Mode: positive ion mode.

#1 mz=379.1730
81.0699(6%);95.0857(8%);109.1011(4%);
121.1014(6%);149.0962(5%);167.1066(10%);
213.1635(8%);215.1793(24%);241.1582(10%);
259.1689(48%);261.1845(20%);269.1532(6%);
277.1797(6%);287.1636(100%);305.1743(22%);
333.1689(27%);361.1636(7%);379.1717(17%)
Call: Likely formula C20H26O7 ([M+H]+, ion C20H27O7+). Estimated probability 0.86. RT = 226 s.
Candidates for C20H26O7 [M+H]+, with the chance of each: gibberellin A17, C=C1CC23CC1(O)CCC2C1(C(=O)O)CCCC(C)(C(=O)O)C1C3C(=O)O: 0.08; Viburspiran, CCCCCC1C2C(=O)OC(=O)C23CCC12C(=O)OC(=O)C2CC(C)C3O: 0.08; not listed: 0.84
Peak assignments: 81.0699 C6H9+; 95.0857 C7H11+; 109.1011 C8H13+; 121.1014 C9H13+; 149.0962 C10H13O+; 167.1066 C10H15O2+; 213.1635 C16H21+ (loss of C4H6O7); 215.1793 C16H23+ (loss of C4H4O7); 241.1582 C17H21O+ (loss of C3H6O6); 259.1689 C17H23O2+ (loss of C3H4O5); 261.1845 C17H25O2+ (loss of C3H2O5); 269.1532 C18H21O2+ (loss of C2H6O5); 277.1797 C17H25O3+ (loss of C3H2O4); 287.1636 C18H23O3+ (loss of C2H4O4); 305.1743 C18H25O4+ (loss of C2H2O3); 333.1689 C19H25O5+ (loss of CH2O2); 361.1636 C20H25O6+ (loss of H2O); 379.1717 precursor

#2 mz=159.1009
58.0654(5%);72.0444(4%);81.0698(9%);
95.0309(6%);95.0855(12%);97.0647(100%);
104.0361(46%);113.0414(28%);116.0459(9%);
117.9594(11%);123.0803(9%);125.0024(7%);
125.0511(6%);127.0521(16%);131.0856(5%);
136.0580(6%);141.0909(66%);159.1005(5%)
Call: Likely formula C8H14O3 ([M+H]+, ion C8H15O3+). Estimated probability 0.93. RT = 214 s.
Peak assignments: 81.0698 C6H9+ (loss of C2H6O3); 95.0855 C7H11+ (loss of CH2O2 + H2O); 97.0647 C6H9O+ (loss of C2H6O2); 123.0803 C8H11O+ (loss of 2 H2O); 141.0909 C8H13O2+ (loss of H2O); 159.1005 precursor

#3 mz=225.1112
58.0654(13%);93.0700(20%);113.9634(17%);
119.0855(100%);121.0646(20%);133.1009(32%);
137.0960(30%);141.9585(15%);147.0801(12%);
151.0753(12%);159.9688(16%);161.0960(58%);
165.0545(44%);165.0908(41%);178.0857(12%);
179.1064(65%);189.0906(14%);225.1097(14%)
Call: The ion is C12H17O4+. Estimated probability 1.00. RT = 207 s.
Peak assignments: 93.0700 C7H9+ (loss of C5H8O4); 119.0855 C9H11+ (loss of C3H6O4); 121.0646 C8H9O+ (loss of C4H8O3); 133.1009 C10H13+ (loss of C2H4O4); 137.0960 C9H13O+ (loss of C3H4O3); 147.0801 C10H11O+ (loss of C2H6O3); 151.0753 C9H11O2+ (loss of C3H6O2); 161.0960 C11H13O+ (loss of CH2O2 + H2O); 165.0545 C9H9O3+ (loss of C3H8O); 165.0908 C10H13O2+ (loss of C2H4O2); 179.1064 C11H15O2+ (loss of CH2O2); 189.0906 C12H13O2+ (loss of 2 H2O); 225.1097 precursor

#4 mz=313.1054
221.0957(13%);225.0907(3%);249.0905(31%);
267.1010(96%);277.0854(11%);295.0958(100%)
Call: Likely formula C18H16O5 ([M+H]+, ion C18H17O5+). Estimated probability 0.89. RT = 233 s.
Peak assignments: 221.0957 C16H13O+ (loss of C2H4O4); 249.0905 C17H13O2+ (loss of CH2O2 + H2O); 267.1010 C17H15O3+ (loss of CH2O2); 277.0854 C18H13O3+ (loss of 2 H2O); 295.0958 C18H15O4+ (loss of H2O)

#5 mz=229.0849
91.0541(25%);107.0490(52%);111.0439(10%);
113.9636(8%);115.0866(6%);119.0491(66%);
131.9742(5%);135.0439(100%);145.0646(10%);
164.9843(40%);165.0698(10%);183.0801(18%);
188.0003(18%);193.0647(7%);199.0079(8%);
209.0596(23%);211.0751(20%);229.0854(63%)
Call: Formula C14H12O3, ion [M+H]+. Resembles Resveratrol (Oc1ccc(C=Cc2cc(O)cc(O)c2)cc1) but not peak for peak; possibly an isomer. (Stilbenes). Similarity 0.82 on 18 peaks. RT = 218 s.
Peak assignments: 91.0541 C7H7+ (loss of C7H6O3); 107.0490 C7H7O+ (loss of C7H6O2); 111.0439 C6H7O2+ (loss of C8H6O); 119.0491 C8H7O+ (loss of C6H6O2); 135.0439 C8H7O2+ (loss of C6H6O); 145.0646 C10H9O+ (loss of C4H4O2); 165.0698 C13H9+ (loss of CH2O2 + H2O); 183.0801 C13H11O+ (loss of CH2O2); 193.0647 C14H9O+ (loss of 2 H2O); 211.0751 C14H11O2+ (loss of H2O); 229.0854 precursor

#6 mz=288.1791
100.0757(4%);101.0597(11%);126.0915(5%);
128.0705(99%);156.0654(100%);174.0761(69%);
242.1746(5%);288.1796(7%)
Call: Likely formula C14H25NO5 ([M+H]+, ion C14H26NO5+). Estimated probability 0.90. RT = 204 s.
Peak assignments: 101.0597 C5H9O2+ (loss of C9H17NO3); 126.0915 C7H12NO+ (loss of C7H14O4); 128.0705 C6H10NO2+ (loss of C8H16O3); 156.0654 C7H10NO3+ (loss of C7H16O2); 174.0761 C7H12NO4+ (loss of C7H14O); 242.1746 C13H24NO3+ (loss of CH2O2); 288.1796 precursor

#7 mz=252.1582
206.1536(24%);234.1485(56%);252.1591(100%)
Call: Likely formula C14H21NO3 ([M+H]+, ion C14H22NO3+). Estimated probability 0.90. RT = 215 s.
Candidates for C14H21NO3 [M+H]+, with the chance of each: 2-[(2-hydroxy-2-phenylethyl)amino]-4-methylpentanoic acid, CC(C)CC(NCC(O)c1ccccc1)C(=O)O: 0.14; CCCCN1CCC2C=CCC(C(=O)O)C2C1=O: 0.05; not listed: 0.81
Peak assignments: 206.1536 C13H20NO+ (loss of CH2O2); 234.1485 C14H20NO2+ (loss of H2O); 252.1591 precursor

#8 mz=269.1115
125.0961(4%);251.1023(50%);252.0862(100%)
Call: The ion is C12H17N2O5+. Estimated probability 1.00. RT = 229 s.
Peak assignments: 125.0961 C8H13O+ (loss of C4H4N2O4); 251.1023 C12H15N2O4+ (loss of H2O); 252.0862 C12H14NO5+ (loss of NH3)

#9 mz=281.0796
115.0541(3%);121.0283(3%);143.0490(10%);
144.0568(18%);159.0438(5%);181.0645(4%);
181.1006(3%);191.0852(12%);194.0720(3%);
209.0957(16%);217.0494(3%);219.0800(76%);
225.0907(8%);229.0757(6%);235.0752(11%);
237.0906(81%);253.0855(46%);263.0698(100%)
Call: The ion is C17H13O4+. Class: Naphthalenes. Estimated probability 1.00. RT = 225 s.
Peak assignments: 143.0490 C10H7O+ (loss of C7H6O3); 144.0568 C10H8O+•; 159.0438 C10H7O2+ (loss of C7H6O2); 191.0852 C15H11+ (loss of C2H2O4); 209.0957 C15H13O+ (loss of C2O3); 219.0800 C16H11O+ (loss of CH2O3); 225.0907 C15H13O2+ (loss of C2O2); 235.0752 C16H11O2+ (loss of CH2O2); 237.0906 C16H13O2+ (loss of CO2); 253.0855 C16H13O3+ (loss of CO); 263.0698 C17H11O3+ (loss of H2O)

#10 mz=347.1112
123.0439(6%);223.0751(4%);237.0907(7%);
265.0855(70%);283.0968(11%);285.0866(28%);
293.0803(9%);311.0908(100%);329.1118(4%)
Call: Likely formula C18H18O7 ([M+H]+, ion C18H19O7+). Estimated probability 0.92. RT = 200 s.
Candidates for C18H18O7 [M+H]+, with the chance of each: Icacenone, O=C1CC2C(CC3OC(=O)C4C3C23COC4(O)C(O)C3)c2occc21: 0.10; O=C1OCC(C(O)c2ccc(O)c(O)c2)C1Cc1ccc(O)c(O)c1: 0.06; O=C(O)CCCC1=C(CCCC(=O)O)C(=O)c2c(O)cccc2C1=O: 0.03; not listed: 0.81
Peak assignments: 123.0439 C7H7O2+; 237.0907 C16H13O2+ (loss of C2H6O5); 265.0855 C17H13O3+ (loss of CH6O4); 283.0968 C17H15O4+ (loss of CH2O2 + H2O); 293.0803 C18H13O4+ (loss of 3 H2O); 311.0908 C18H15O5+ (loss of 2 H2O)

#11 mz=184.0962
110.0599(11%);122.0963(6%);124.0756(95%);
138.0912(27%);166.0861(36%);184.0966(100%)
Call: Likely formula C9H13NO3 ([M+H]+, ion C9H14NO3+). Estimated probability 0.92. RT = 198 s.
Candidates for C9H13NO3 [M+H]+, with the chance of each: CC1(C)OC(=O)C2C(=O)NCCC21: 0.07; O=C(O)CC12CCCN1C(=O)CC2 (in silico): 0.04; not listed: 0.89
Peak assignments: 110.0599 C6H8NO+ (loss of C3H6O2); 122.0963 C8H12N+ (loss of CH2O3); 124.0756 C7H10NO+ (loss of C2H4O2); 138.0912 C8H12NO+ (loss of CH2O2); 166.0861 C9H12NO2+ (loss of H2O); 184.0966 precursor

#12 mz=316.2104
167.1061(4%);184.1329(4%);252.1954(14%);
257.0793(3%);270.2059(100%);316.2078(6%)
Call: Likely formula C16H29NO5 ([M+H]+, ion C16H30NO5+). Class: Carboxylic acids and derivatives. Estimated probability 0.89. RT = 212 s.
Peak assignments: 184.1329 C10H18NO2+ (loss of C6H12O3); 252.1954 C15H26NO2+ (loss of CH2O2 + H2O); 270.2059 C15H28NO3+ (loss of CH2O2)

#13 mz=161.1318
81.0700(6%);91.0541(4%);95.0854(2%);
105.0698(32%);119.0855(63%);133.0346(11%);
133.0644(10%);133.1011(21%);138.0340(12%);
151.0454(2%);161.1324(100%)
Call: The ion is C12H17+. Estimated probability 1.00. RT = 218 s.
Candidates for C12H18O [M+H-H2O]+, with the chance of each: CC1(C)C2CC=C(C3(O)CC3)C1C2: 0.06; 2-ethenyl-6-ethylidenebicyclo[2.2.2]octan-2-ol, C=CC1(O)CC2CCC1C(=CC)C2: 0.06; not listed: 0.88
Peak assignments: 81.0700 C6H9+ (loss of C6H8); 91.0541 C7H7+ (loss of C5H10); 105.0698 C8H9+ (loss of C4H8); 119.0855 C9H11+ (loss of C3H6); 133.1011 C10H13+ (loss of C2H4); 161.1324 precursor

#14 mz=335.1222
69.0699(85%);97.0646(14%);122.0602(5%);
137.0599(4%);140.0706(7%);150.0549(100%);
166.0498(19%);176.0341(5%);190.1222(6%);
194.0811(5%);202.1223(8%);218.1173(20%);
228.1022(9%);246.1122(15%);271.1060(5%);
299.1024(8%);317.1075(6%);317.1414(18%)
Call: The ion is C16H19N2O6+. Estimated probability 0.95. RT = 210 s.
Peak assignments: 69.0699 C5H9+; 97.0646 C6H9O+; 122.0602 C7H8NO+; 137.0599 C8H9O2+ (loss of C8H10N2O4); 140.0706 C7H10NO2+ (loss of C9H9NO4); 150.0549 C8H8NO2+ (loss of C8H11NO4); 166.0498 C8H8NO3+ (loss of C8H11NO3); 176.0341 C9H6NO3+ (loss of C7H13NO3); 190.1222 C12H16NO+ (loss of C4H3NO5); 194.0811 C10H12NO3+ (loss of C6H7NO3); 202.1223 C13H16NO+ (loss of C3H3NO5); 218.1173 C13H16NO2+ (loss of C3H3NO4); 228.1022 C14H14NO2+ (loss of C2H5NO4); 246.1122 C14H16NO3+ (loss of C2H3NO3); 299.1024 C16H15N2O4+ (loss of 2 H2O)

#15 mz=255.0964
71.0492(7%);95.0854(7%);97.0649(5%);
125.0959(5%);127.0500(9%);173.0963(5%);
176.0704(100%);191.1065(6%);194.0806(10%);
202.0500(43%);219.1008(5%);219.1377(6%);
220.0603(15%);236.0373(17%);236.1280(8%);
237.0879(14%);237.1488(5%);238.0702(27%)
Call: The ion is C11H15N2O5+. Estimated probability 1.00. RT = 199 s.
Peak assignments: 71.0492 C4H7O+ (loss of C7H8N2O4); 95.0854 C7H11+ (loss of C4H4N2O5); 97.0649 C6H9O+ (loss of C5H6N2O4); 125.0959 C8H13O+ (loss of C3H2N2O4); 127.0500 C5H7N2O2+ (loss of C6H8O3); 176.0704 C10H10NO2+ (loss of CH5NO3); 194.0806 C10H12NO3+ (loss of CH3NO2); 202.0500 C11H8NO3+ (loss of 2 H2O + NH3); 220.0603 C11H10NO4+ (loss of H2O + NH3); 237.0879 C11H13N2O4+ (loss of H2O); 238.0702 C11H12NO5+ (loss of NH3)

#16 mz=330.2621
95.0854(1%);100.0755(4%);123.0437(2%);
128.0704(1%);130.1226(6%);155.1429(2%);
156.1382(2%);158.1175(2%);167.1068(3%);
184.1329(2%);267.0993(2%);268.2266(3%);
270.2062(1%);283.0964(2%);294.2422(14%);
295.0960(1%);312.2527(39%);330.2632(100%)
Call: Likely formula C18H35NO4 ([M+H]+, ion C18H36NO4+). Estimated probability 0.71. RT = 213 s.
Peak assignments: 100.0755 C5H10NO+; 123.0437 C7H7O2+; 130.1226 C7H16NO+; 155.1429 C10H19O+ (loss of C8H17NO3); 156.1382 C9H18NO+ (loss of C9H18O3); 158.1175 C8H16NO2+ (loss of C10H20O2); 167.1068 C10H15O2+ (loss of C8H21NO2); 268.2266 C16H30NO2+ (loss of C2H6O2); 294.2422 C18H32NO2+ (loss of 2 H2O); 312.2527 C18H34NO3+ (loss of H2O); 330.2632 precursor

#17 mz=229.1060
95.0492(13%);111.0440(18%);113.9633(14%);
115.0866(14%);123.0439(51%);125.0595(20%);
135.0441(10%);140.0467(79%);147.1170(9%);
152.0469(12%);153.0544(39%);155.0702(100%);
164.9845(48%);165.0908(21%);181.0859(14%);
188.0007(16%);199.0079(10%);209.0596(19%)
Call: Likely formula C11H16O5 ([M+H]+, ion C11H17O5+). Estimated probability 0.99. RT = 224 s.
Candidates for C11H16O5 [M+H]+, with the chance of each: 3-(2,6-dimethoxyphenoxy)propane-1,2-diol, COc1cccc(OC)c1OCC(O)CO: 0.48; 3-(2,3-dimethoxyphenoxy)propane-1,2-diol, COc1cccc(OCC(O)CO)c1OC: 0.05; not listed: 0.47
Peak assignments: 95.0492 C6H7O+ (loss of C5H10O4); 111.0440 C6H7O2+ (loss of C5H10O3); 123.0439 C7H7O2+ (loss of C4H10O3); 125.0595 C7H9O2+ (loss of C4H8O3); 135.0441 C8H7O2+ (loss of C3H10O3); 140.0467 C7H8O3+•; 152.0469 C8H8O3+•; 153.0544 C8H9O3+ (loss of C3H8O2); 155.0702 C8H11O3+ (loss of C3H6O2); 165.0908 C10H13O2+ (loss of CH2O2 + H2O); 181.0859 C10H13O3+ (loss of CH4O2)

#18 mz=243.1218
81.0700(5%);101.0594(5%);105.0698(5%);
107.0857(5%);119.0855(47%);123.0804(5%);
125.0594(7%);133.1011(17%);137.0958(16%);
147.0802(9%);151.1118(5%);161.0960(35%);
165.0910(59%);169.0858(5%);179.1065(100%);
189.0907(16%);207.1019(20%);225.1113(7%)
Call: The ion is C12H19O5+. Estimated probability 1.00. RT = 207 s.
Peak assignments: 81.0700 C6H9+ (loss of C6H10O5); 101.0594 C5H9O2+ (loss of C7H10O3); 105.0698 C8H9+ (loss of C4H10O5); 107.0857 C8H11+ (loss of C4H8O5); 119.0855 C9H11+ (loss of C3H8O5); 123.0804 C8H11O+ (loss of C4H8O4); 125.0594 C7H9O2+ (loss of C5H10O3); 133.1011 C10H13+ (loss of C2H6O5); 137.0958 C9H13O+ (loss of C3H6O4); 147.0802 C10H11O+ (loss of C2H8O4); 151.1118 C10H15O+ (loss of C2H4O4); 161.0960 C11H13O+ (loss of CH6O4); 165.0910 C10H13O2+ (loss of C2H6O3); 169.0858 C9H13O3+ (loss of C3H6O2); 179.1065 C11H15O2+ (loss of CH2O2 + H2O); 189.0907 C12H13O2+ (loss of 3 H2O); 207.1019 C12H15O3+ (loss of 2 H2O); 225.1113 C12H17O4+ (loss of H2O)

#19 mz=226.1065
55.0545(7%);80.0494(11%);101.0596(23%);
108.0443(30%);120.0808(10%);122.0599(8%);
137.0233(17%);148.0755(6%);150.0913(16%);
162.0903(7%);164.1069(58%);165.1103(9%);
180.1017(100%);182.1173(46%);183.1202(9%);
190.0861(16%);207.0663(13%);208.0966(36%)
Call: Likely formula C11H15NO4 ([M+H]+, ion C11H16NO4+). Estimated probability 0.97. RT = 203 s.
Candidates for C11H15NO4 [M+H]+, with the chance of each: 5-[2-formyl-5-(hydroxymethyl)pyrrol-1-yl]pentanoic acid, O=Cc1ccc(CO)n1CCCCC(=O)O (in silico): 0.13; not listed: 0.87
Peak assignments: 55.0545 C4H7+ (loss of C7H9NO4); 80.0494 C5H6N+ (loss of C6H10O4); 101.0596 C5H9O2+ (loss of C6H7NO2); 108.0443 C6H6NO+ (loss of C5H10O3); 120.0808 C8H10N+ (loss of C3H6O4); 122.0599 C7H8NO+ (loss of C4H8O3); 137.0233 C7H5O3+ (loss of C4H11NO); 148.0755 C9H10NO+ (loss of C2H6O3); 150.0913 C9H12NO+ (loss of C2H4O3); 162.0903 C10H12NO+ (loss of CH2O2 + H2O); 164.1069 C10H14NO+ (loss of CH2O3); 180.1017 C10H14NO2+ (loss of CH2O2); 182.1173 C10H16NO2+ (loss of CO2); 190.0861 C11H12NO2+ (loss of 2 H2O); 208.0966 C11H14NO3+ (loss of H2O)

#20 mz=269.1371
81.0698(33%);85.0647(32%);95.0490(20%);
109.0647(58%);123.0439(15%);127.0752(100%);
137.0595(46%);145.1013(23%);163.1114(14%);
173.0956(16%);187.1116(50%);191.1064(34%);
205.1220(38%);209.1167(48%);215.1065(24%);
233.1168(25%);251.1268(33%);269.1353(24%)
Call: The ion is C14H21O5+. Estimated probability 0.99. RT = 214 s.
Peak assignments: 81.0698 C6H9+ (loss of C8H12O5); 85.0647 C5H9O+ (loss of C9H12O4); 95.0490 C6H7O+ (loss of C8H14O4); 109.0647 C7H9O+ (loss of C7H12O4); 123.0439 C7H7O2+ (loss of C7H14O3); 127.0752 C7H11O2+ (loss of C7H10O3); 137.0595 C8H9O2+ (loss of C6H12O3); 145.1013 C11H13+ (loss of C3H8O5); 163.1114 C11H15O+ (loss of C3H6O4); 173.0956 C12H13O+ (loss of C2H8O4); 187.1116 C13H15O+ (loss of CH6O4); 191.1064 C12H15O2+ (loss of C2H6O3); 205.1220 C13H17O2+ (loss of CH2O2 + H2O); 209.1167 C12H17O3+ (loss of C2H4O2); 215.1065 C14H15O2+ (loss of 3 H2O); 233.1168 C14H17O3+ (loss of 2 H2O); 251.1268 C14H19O4+ (loss of H2O); 269.1353 precursor

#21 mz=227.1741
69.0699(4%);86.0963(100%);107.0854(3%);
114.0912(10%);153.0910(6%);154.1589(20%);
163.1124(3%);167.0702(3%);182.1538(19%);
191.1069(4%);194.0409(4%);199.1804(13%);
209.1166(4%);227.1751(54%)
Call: Likely formula C12H22N2O2 ([M+H]+, ion C12H23N2O2+). Class: Carboxylic acids and derivatives. Estimated probability 0.95. RT = 233 s.
Candidates for C12H22N2O2 [M+H]+, with the chance of each: Cyclo(L-leucyl-leucyl), CC(C)CC1NC(=O)C(CC(C)C)NC1=O: 0.51; Cyclo-(Leu-Ile), CCC(C)C1N=C(O)C(CC(C)C)N=C1O: 0.04; not listed: 0.45
Peak assignments: 86.0963 C5H12N+ (loss of C7H11NO2); 114.0912 C6H12NO+ (loss of C6H11NO); 153.0910 C9H13O2+ (loss of C3H10N2); 154.1589 C10H20N+ (loss of C2H3NO2); 182.1538 C11H20NO+ (loss of CH3NO); 199.1804 C11H23N2O+ (loss of CO); 227.1751 precursor

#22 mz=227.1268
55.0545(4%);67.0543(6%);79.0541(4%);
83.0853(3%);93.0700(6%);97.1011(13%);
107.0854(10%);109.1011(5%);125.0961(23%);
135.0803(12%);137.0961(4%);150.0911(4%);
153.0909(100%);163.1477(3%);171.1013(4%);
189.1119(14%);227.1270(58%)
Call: The ion is C12H19O4+. Estimated probability 0.99. RT = 223 s.
Peak assignments: 67.0543 C5H7+ (loss of C7H12O4); 93.0700 C7H9+ (loss of C5H10O4); 97.1011 C7H13+ (loss of C5H6O4); 107.0854 C8H11+ (loss of C4H8O4); 109.1011 C8H13+ (loss of C4H6O4); 125.0961 C8H13O+ (loss of C4H6O3); 135.0803 C9H11O+ (loss of C3H8O3); 137.0961 C9H13O+ (loss of C3H6O3); 153.0909 C9H13O2+ (loss of C3H6O2); 189.1119 C9H17O4+ (loss of C3H2); 227.1270 precursor

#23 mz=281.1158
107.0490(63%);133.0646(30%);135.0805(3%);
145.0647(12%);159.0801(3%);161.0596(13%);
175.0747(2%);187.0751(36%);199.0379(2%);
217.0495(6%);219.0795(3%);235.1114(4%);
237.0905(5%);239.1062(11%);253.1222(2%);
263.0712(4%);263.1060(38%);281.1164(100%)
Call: The ion is C18H17O3+. Estimated probability 1.00. RT = 227 s.
Peak assignments: 107.0490 C7H7O+ (loss of C11H10O2); 133.0646 C9H9O+ (loss of C9H8O2); 135.0805 C9H11O+ (loss of C9H6O2); 145.0647 C10H9O+ (loss of C8H8O2); 159.0801 C11H11O+ (loss of C7H6O2); 161.0596 C10H9O2+ (loss of C8H8O); 187.0751 C12H11O2+ (loss of C6H6O); 219.0795 C16H11O+ (loss of C2H6O2); 235.1114 C17H15O+ (loss of CH2O2); 237.0905 C16H13O2+ (loss of C2H4O); 239.1062 C16H15O2+ (loss of C2H2O); 263.1060 C18H15O2+ (loss of H2O); 281.1164 precursor

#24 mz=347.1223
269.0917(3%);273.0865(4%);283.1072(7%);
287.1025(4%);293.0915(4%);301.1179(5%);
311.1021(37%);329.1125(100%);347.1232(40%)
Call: Likely formula C17H18N2O6 ([M+H]+, ion C17H19N2O6+). Estimated probability 0.89. RT = 208 s.
Candidates for C17H18N2O6 [M+H]+, with the chance of each: O=Cc1cc(CCC(=O)O)c(Cc2[nH]c(C=O)cc2CCC(=O)O)[nH]1: 0.21; not listed: 0.79
Peak assignments: 273.0865 C14H13N2O4+ (loss of C3H6O2); 283.1072 C16H15N2O3+ (loss of CH2O2 + H2O); 301.1179 C16H17N2O4+ (loss of CH2O2); 311.1021 C17H15N2O4+ (loss of 2 H2O); 329.1125 C17H17N2O5+ (loss of H2O); 347.1232 precursor

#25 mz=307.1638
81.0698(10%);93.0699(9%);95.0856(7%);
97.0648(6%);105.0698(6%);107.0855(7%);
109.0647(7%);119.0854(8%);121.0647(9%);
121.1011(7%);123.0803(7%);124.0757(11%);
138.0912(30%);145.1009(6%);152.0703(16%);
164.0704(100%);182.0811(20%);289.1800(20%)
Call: Tentative composition C16H23N2O4+. Estimated probability 0.59. RT = 219 s.
Peak assignments: 81.0698 C6H9+; 93.0699 C7H9+; 95.0856 C7H11+; 97.0648 C6H9O+; 105.0698 C8H9+; 107.0855 C8H11+; 109.0647 C7H9O+ (loss of C9H14N2O3); 119.0854 C9H11+ (loss of C7H12N2O4); 121.0647 C8H9O+ (loss of C8H14N2O3); 121.1011 C9H13+ (loss of C7H10N2O4); 123.0803 C8H11O+ (loss of C8H12N2O3); 124.0757 C7H10NO+ (loss of C9H13NO3); 138.0912 C8H12NO+ (loss of C8H11NO3); 145.1009 C11H13+ (loss of C5H10N2O4); 152.0703 C8H10NO2+ (loss of C8H13NO2); 164.0704 C9H10NO2+ (loss of C7H13NO2); 182.0811 C9H12NO3+ (loss of C7H11NO)

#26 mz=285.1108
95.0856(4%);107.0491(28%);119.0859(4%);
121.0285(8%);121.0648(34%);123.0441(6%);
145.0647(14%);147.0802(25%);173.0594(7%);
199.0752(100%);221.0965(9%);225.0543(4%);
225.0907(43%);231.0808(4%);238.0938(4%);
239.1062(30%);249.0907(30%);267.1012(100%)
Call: Likely formula C17H16O4 ([M+H]+, ion C17H17O4+). Estimated probability 0.94. RT = 222 s.
Peak assignments: 107.0491 C7H7O+ (loss of C10H10O3); 119.0859 C9H11+ (loss of C8H6O4); 121.0285 C7H5O2+ (loss of C10H12O2); 121.0648 C8H9O+ (loss of C9H8O3); 123.0441 C7H7O2+ (loss of C10H10O2); 145.0647 C10H9O+ (loss of C7H8O3); 147.0802 C10H11O+ (loss of C7H6O3); 173.0594 C11H9O2+ (loss of C6H8O2); 199.0752 C13H11O2+ (loss of C4H6O2); 221.0965 C16H13O+ (loss of CH2O2 + H2O); 225.0907 C15H13O2+ (loss of C2H4O2); 231.0808 C17H11O+ (loss of 3 H2O); 239.1062 C16H15O2+ (loss of CH2O2); 249.0907 C17H13O2+ (loss of 2 H2O); 267.1012 C17H15O3+ (loss of H2O)

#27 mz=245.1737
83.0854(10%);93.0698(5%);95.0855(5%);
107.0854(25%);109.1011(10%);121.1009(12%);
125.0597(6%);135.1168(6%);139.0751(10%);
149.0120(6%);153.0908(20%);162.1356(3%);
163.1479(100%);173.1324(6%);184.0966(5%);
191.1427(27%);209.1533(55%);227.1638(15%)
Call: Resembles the [M+H]+ spectrum of 3-hydroxylauric acid (CCCCCCCCCC(O)CC(=O)O, m/z 217.1798); the precursor differs by +CO. Formula C13H24O4, [M+H]+. The scaffold is a hypothesis. RT = 220 s.
Peak assignments: 83.0854 C6H11+ (loss of C7H14O4); 93.0698 C7H9+ (loss of C6H16O4); 95.0855 C7H11+ (loss of C6H14O4); 107.0854 C8H11+ (loss of C5H14O4); 109.1011 C8H13+ (loss of C5H12O4); 121.1009 C9H13+ (loss of C4H12O4); 125.0597 C7H9O2+ (loss of C6H16O2); 135.1168 C10H15+ (loss of C3H10O4); 163.1479 C12H19+ (loss of CH6O4); 191.1427 C13H19O+ (loss of 3 H2O); 209.1533 C13H21O2+ (loss of 2 H2O); 227.1638 C13H23O3+ (loss of H2O)

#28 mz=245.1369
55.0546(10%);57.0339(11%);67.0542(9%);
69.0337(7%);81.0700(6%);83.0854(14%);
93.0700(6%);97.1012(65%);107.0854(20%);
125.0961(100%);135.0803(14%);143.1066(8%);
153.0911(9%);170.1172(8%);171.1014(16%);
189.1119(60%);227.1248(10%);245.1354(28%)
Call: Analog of Diethyl 2-methyl-3-oxosuccinate (CCOC(=O)C(=O)C(C)C(=O)OCC); mass difference +42.0470, +C3H6. That gives C12H20O5 ([M+H]+). Treat the relationship as a lead only. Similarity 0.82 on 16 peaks. RT = 223 s.
Peak assignments: 55.0546 C4H7+ (loss of C8H14O5); 57.0339 C3H5O+ (loss of C9H16O4); 67.0542 C5H7+ (loss of C7H14O5); 69.0337 C4H5O+ (loss of C8H16O4); 81.0700 C6H9+ (loss of C6H12O5); 83.0854 C6H11+ (loss of C6H10O5); 93.0700 C7H9+ (loss of C5H12O5); 97.1012 C7H13+ (loss of C5H8O5); 107.0854 C8H11+ (loss of C4H10O5); 125.0961 C8H13O+ (loss of C4H8O4); 135.0803 C9H11O+ (loss of C3H10O4); 153.0911 C9H13O2+ (loss of C3H8O3); 171.1014 C9H15O3+ (loss of C3H6O2); 189.1119 C9H17O4+ (loss of C3H4O); 245.1354 precursor

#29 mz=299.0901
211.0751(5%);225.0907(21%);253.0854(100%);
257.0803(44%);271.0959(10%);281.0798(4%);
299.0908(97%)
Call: The ion is C17H15O5+. Estimated probability 1.00. RT = 221 s.
Peak assignments: 211.0751 C14H11O2+ (loss of C3H4O3); 225.0907 C15H13O2+ (loss of C2H2O3); 253.0854 C16H13O3+ (loss of CH2O2); 257.0803 C15H13O4+ (loss of C2H2O); 271.0959 C16H15O4+ (loss of CO); 281.0798 C17H13O4+ (loss of H2O); 299.0908 precursor

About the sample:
Source: Capra hircus
MS platform: Q Exactive
Preparation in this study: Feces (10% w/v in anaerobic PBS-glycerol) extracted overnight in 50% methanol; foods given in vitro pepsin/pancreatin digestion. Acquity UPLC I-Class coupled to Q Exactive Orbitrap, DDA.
Method: LC-MS/MS, Q Exactive, DDA
Material: feces
Extract: 50% methanol
Project: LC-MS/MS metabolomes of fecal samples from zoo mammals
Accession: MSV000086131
